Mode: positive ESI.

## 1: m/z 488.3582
57.0706; 389 C4H9+
69.0706; 76 C5H9+
71.0862; 592 C5H11+
74.0970; 133
81.0705; 105 C6H9+
87.0445; 83 C4H7O2+
89.0602; 999
93.0704; 114 C7H9+
95.0860; 105 C7H11+
107.0858; 95 C8H11+
109.1014; 117 C8H13+
119.0858; 73 C9H11+
121.0650; 407 C8H9O+
121.1015; 74
133.0860; 404
133.1010; 67
147.0806; 114 C10H11O+
165.0912; 249 C10H13O2+
177.1118; 85
191.1801; 74 C14H23+
233.1905; 197 C16H25O+
277.2162; 195
Annotation: C26H50NO7+; most likely C26H46O7 as [M+NH4]+. No structure assigned. RT 555 s.
Structure candidates for C26H46O7 [M+NH4]+, most likely first: CC(C)(C)CC(C)(C)c1ccc(OCCOCCOCCOCCOCCOCCO)cc1 (18%) | CCCCCCCCc1ccc(OCCOCCOCCOCCOCCOCCO)cc1 (6%) | other (76%)

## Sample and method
Source given for the study: environmental samples
MS platform: Q Exactive HF
Preparation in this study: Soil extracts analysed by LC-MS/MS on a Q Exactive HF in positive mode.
Material: forest soil
Setting: forest
Method: positive mode LC-MS/MS, Q Exactive HF
Dataset: Tuebingen Forest Soil Meta-Metabolome
Repository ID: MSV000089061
